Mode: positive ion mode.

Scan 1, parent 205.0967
97.065 [6] = C6H9O+ | 105.032 [9] | 118.065 [10] = C8H8N+ loss of C3H5NO2 | 123.081 [10] = C8H11O+ loss of C3H2N2O | 134.062 [6] | 141.085 [6] | 144.063 [8] | 146.058 [26] | 147.065 [6] | 151.076 [11] | 153.090 [6] | 169.084 [27] | 179.000 [7] | 187.097 [29] | 188.070 [100] = C11H10NO2+ loss of NH3 | 189.074 [12] | 189.112 [6] | 205.096 [26] = C11H13N2O2+ precursor
Identity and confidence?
The ion is C11H13N2O2+. Estimated probability 0.99. Elutes at 1.0 min.
Candidates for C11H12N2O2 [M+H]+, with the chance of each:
24% Tryptophan, NC(Cc1c[nH]c2ccccc12)C(=O)O
76% not listed

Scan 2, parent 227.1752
91.030 [3] | 97.065 [3] | 105.030 [8] | 114.091 [100] = C6H12NO+ | 115.020 [4] | 115.091 [10] | 116.068 [6] | 123.118 [3] | 125.062 [3] | 139.114 [3] | 141.051 [4] | 149.059 [21] | 169.084 [3] | 197.092 [3] | 211.097 [3] | 211.119 [5] | 215.018 [3] | 227.176 [6] = C12H23N2O2+ precursor
Annotation?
The ion is C12H23N2O2+. Estimated probability 0.92. Elutes at 1.5 min.

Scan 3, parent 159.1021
84.082 [8] | 88.929 [8] | 95.085 [9] = C7H11+ loss of CH2O2 + H2O | 97.026 [8] | 97.064 [28] = C6H9O+ loss of C2H6O2 | 97.100 [11] = C7H13+ loss of CH2O3 | 99.079 [15] | 102.049 [11] | 115.115 [9] | 123.039 [8] | 123.080 [24] = C8H11O+ loss of 2 H2O | 136.106 [9] | 140.855 [8] | 141.053 [7] | 141.090 [100] = C8H13O2+ loss of H2O | 142.087 [13] | 149.010 [8] | 157.130 [8]
Which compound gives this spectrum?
The ion is C8H15O3+. Estimated probability 0.99. Elutes at 1.6 min.

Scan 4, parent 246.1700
86.094 [25] | 95.048 [27] = C6H7O+ | 99.044 [22] = C5H7O2+ | 132.028 [50] | 141.088 [13] | 145.081 [10] | 153.090 [58] = C9H13O2+ loss of C3H11NO2 | 154.094 [14] | 169.124 [29] | 184.132 [12] = C10H18NO2+ loss of C2H6O2 | 187.098 [20] | 193.124 [29] | 200.120 [12] | 209.115 [22] | 211.133 [100] = C12H19O3+ loss of H2O + NH3 | 212.137 [29] | 227.133 [14] | 229.144 [35]
Which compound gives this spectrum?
The ion is C12H24NO4+. Estimated probability 1.00. Elutes at 2.3 min.

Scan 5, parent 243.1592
85.065 [13] = C5H9O+ | 101.059 [42] = C5H9O2+ | 109.064 [18] = C7H9O+ | 123.081 [17] = C8H11O+ | 127.074 [13] | 143.105 [37] | 144.108 [16] | 149.097 [26] | 153.089 [16] | 165.125 [13] | 179.103 [13] | 189.127 [18] = C13H17O+ loss of 3 H2O | 207.101 [14] | 207.138 [100] = C13H19O2+ loss of 2 H2O | 224.163 [14] | 225.149 [41] = C13H21O3+ loss of H2O | 226.147 [18] | 243.160 [39] = C13H23O4+ precursor
What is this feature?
Likely formula C13H22O4 ([M+H]+, ion C13H23O4+). Estimated probability 0.91. Elutes at 2.5 min.

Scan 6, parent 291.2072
122.095 [3] | 132.079 [3] | 134.094 [3] | 137.046 [3] | 152.105 [3] | 160.075 [8] = C10H10NO+ | 164.142 [2] | 170.117 [100] = C9H16NO2+ | 171.120 [14] | 178.086 [47] = C10H12NO2+ | 179.088 [6] | 197.119 [2] | 210.149 [12] = C12H20NO2+ loss of C5H7N | 257.142 [3] | 274.179 [4] = C17H24NO2+ loss of NH3 | 275.187 [2] | 291.206 [20] = C17H27N2O2+ precursor
Which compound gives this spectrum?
Ion formula probably C17H27N2O2+. Estimated probability 0.81. Elutes at 3.1 min.

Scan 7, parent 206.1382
83.047 [7] | 95.054 [6] | 97.101 [16] = C7H13+ | 99.078 [7] | 101.023 [11] = C4H5O3+ | 102.868 [6] | 115.056 [6] | 125.094 [22] | 143.106 [15] = C8H15O2+ loss of CH5NO2 | 159.109 [6] | 171.100 [30] = C9H15O3+ loss of H2O + NH3 | 172.105 [7] | 173.056 [9] | 179.141 [7] | 189.112 [100] = C9H17O4+ loss of NH3 | 190.076 [7] | 190.113 [11] | 196.086 [6]
What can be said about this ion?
The ion is C9H20NO4+. Estimated probability 0.98. Elutes at 3.2 min.

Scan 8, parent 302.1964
107.083 [8] | 121.101 [7] = C9H13+ | 123.078 [9] | 125.056 [7] | 129.053 [7] | 167.101 [7] | 191.105 [9] = C12H15O2+ | 209.117 [47] = C12H17O3+ loss of C3H11NO2 | 210.115 [8] | 211.136 [8] | 231.138 [8] = C15H19O2+ loss of H9NO3 | 249.148 [38] = C15H21O3+ loss of 2 H2O + NH3 | 251.161 [12] | 267.159 [100] = C15H23O4+ loss of H2O + NH3 | 268.163 [20] | 269.171 [11] | 283.184 [8] | 302.198 [18] = C15H28NO5+ precursor
Which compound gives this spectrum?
Likely formula C15H24O5 ([M+NH4]+, ion C15H28NO5+). Estimated probability 0.93. Elutes at 3.2 min.

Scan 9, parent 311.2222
107.084 [29] | 109.100 [17] | 127.112 [13] = C8H15O+ | 155.105 [31] = C9H15O2+ | 165.127 [12] = C11H17O+ | 169.121 [13] = C10H17O2+ | 175.147 [17] = C13H19+ | 193.159 [37] | 207.137 [12] = C13H19O2+ | 209.116 [26] = C12H17O3+ | 211.169 [93] = C13H23O2+ | 212.174 [20] | 257.190 [12] = C18H25O+ loss of 3 H2O | 275.200 [53] = C18H27O2+ loss of 2 H2O | 293.212 [100] = C18H29O3+ loss of H2O | 294.212 [20] | 295.191 [15] | 311.219 [56] = C18H31O4+ precursor
Annotation?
The ion is C18H31O4+. Estimated probability 0.99. Elutes at 3.9 min.

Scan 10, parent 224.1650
94.070 [5] | 97.099 [5] | 107.084 [8] | 108.081 [5] = C7H10N+ | 122.098 [3] | 125.095 [20] = C8H13O+ loss of C5H9NO | 126.099 [6] | 134.096 [58] = C9H12N+ loss of C4H10O2 | 135.098 [9] | 137.115 [4] | 143.106 [100] = C8H15O2+ loss of C5H7N | 144.109 [15] | 146.096 [9] = C10H12N+ loss of C3H10O2 | 148.116 [4] | 160.115 [3] | 188.142 [15] = C13H18N+ loss of 2 H2O | 206.154 [38] = C13H20NO+ loss of H2O | 224.164 [74] = C13H22NO2+ precursor
Which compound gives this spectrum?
Likely formula C13H21NO2 ([M+H]+, ion C13H22NO2+). Estimated probability 0.95. Elutes at 4.1 min.

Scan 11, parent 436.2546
111.080 [11] = C7H11O+ | 149.092 [13] | 157.085 [15] = C8H13O3+ | 167.110 [14] | 171.104 [20] = C12H13N+• | 189.114 [19] = C12H15NO+• | 213.111 [55] = C11H17O4+ | 227.126 [29] = C12H19O4+ | 231.123 [64] = C11H19O5+ | 232.122 [14] = C18H16+• | 245.138 [53] = C12H21O5+ | 281.170 [13] | 319.152 [13] = C18H23O5+ | 383.206 [12] = C20H31O7+ loss of 2 H2O + NH3 | 401.216 [100] = C20H33O8+ loss of H2O + NH3 | 402.218 [36] | 419.239 [17] | 434.257 [12]
What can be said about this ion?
The ion is C20H38NO9+. Estimated probability 0.99. Elutes at 4.2 min.

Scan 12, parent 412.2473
118.086 [7] = C5H12NO2+ | 189.128 [13] | 195.102 [9] = C11H15O3+ | 215.197 [8] | 229.141 [10] = C12H21O4+ | 233.146 [12] | 271.226 [100] = C16H31O3+ | 272.234 [28] | 273.237 [10] | 353.201 [7] | 379.216 [9] | 379.244 [8] | 392.248 [10] | 393.265 [13] | 394.228 [8] | 395.285 [15] | 396.252 [10] | 410.247 [10]
Annotation?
lysophosphatidylethanolamine; LPE 13:0; C18H38NO7P; [M+H]+. Branching and the place of the chain on the backbone are not determined. Elutes at 5.0 min.

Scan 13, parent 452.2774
124.016 [6] = C2H7NO3P+ | 125.095 [12] = C8H13O+ | 127.111 [8] = C8H15O+ | 135.115 [7] = C10H15+ | 138.123 [5] | 155.010 [6] = C3H8O5P+ | 216.064 [7] | 280.260 [6] | 311.258 [100] = C19H35O3+ | 312.263 [23] | 312.298 [5] | 313.265 [6] | 391.222 [8] = C19H36O6P+ loss of C2H7NO | 434.262 [18] = C21H41NO6P+ loss of H2O | 435.320 [9] | 449.271 [5] | 450.196 [6] | 452.275 [51] = C21H43NO7P+ precursor
Identity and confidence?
Level 3: LPE 16:1 | C21H42NO7P | [M+H]+. Double-bond position and branching are not determined. Elutes at 5.6 min.

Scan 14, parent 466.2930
87.040 [16] | 95.082 [25] | 121.101 [26] = C9H13+ | 155.098 [25] | 265.212 [20] | 294.278 [21] = C19H36NO+ | 295.227 [22] = C18H31O3+ | 315.193 [16] | 325.274 [100] = C20H37O3+ | 326.277 [37] | 359.153 [15] | 374.199 [23] | 429.272 [15] | 447.306 [20] | 448.282 [56] = C22H43NO6P+ loss of H2O | 450.323 [18] | 464.339 [18] | 466.292 [81] = C22H45NO7P+ precursor
Which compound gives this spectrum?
lysophosphatidylethanolamine; LPE 17:1; C22H44NO7P; [M+H]+. The chain is known only by its carbons and double bonds. Elutes at 5.9 min.

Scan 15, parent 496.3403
98.986 [2] | 124.999 [3] | 177.109 [3] | 184.074 [100] = C5H15NO4P+ | 185.076 [6] | 186.077 [3] | 210.150 [3] | 233.082 [3] | 261.109 [3] | 311.256 [2] | 313.273 [2] | 402.284 [2] | 461.319 [3] | 478.325 [2] | 479.340 [2] | 494.323 [4] | 496.340 [44] = C24H51NO7P+ precursor
Which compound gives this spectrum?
The ion is C24H51NO7P+. Likely class: Glycerophospholipids. Estimated probability 0.99. Elutes at 5.9 min.

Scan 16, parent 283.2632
85.100 [32] | 93.068 [21] | 95.085 [31] = C7H11+ | 109.101 [21] = C8H13+ | 111.115 [29] | 125.096 [38] = C8H13O+ | 139.111 [35] = C9H15O+ | 143.106 [29] = C8H15O2+ | 157.120 [19] | 163.148 [31] | 177.163 [22] | 191.181 [24] | 199.170 [17] | 247.242 [64] = C18H31+ loss of 2 H2O | 248.246 [23] | 265.252 [100] = C18H33O+ loss of H2O | 266.257 [22] | 283.263 [22] = C18H35O2+ precursor
Which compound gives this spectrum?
The ion is C18H35O2+. Estimated probability 1.00. Elutes at 6.6 min.

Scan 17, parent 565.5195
85.099 [13] | 123.115 [11] | 153.123 [12] | 157.121 [10] = C9H17O2+ | 163.145 [10] | 177.163 [15] = C13H21+ | 213.184 [15] = C13H25O2+ | 227.201 [10] = C14H27O2+ | 247.241 [23] = C18H31+ | 248.241 [13] | 265.252 [100] = C18H33O+ | 266.254 [21] | 267.254 [10] | 283.264 [57] | 309.277 [34] = C20H37O2+ | 529.497 [23] = C36H65O2+ loss of 2 H2O | 530.502 [12] = C36H66O2+• | 547.504 [14] = C36H67O3+ loss of H2O
Which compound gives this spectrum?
The ion is C36H69O4+. Estimated probability 1.00. Elutes at 7.8 min.

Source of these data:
Organism: Homo sapiens
Acquired on: maXis
Preparation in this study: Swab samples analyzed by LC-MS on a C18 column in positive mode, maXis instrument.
Method: C18 column, positive mode, maXis
Material: swab, mouth
Project: Surferbiome London
Tags: surferbiome, american gut
Accession: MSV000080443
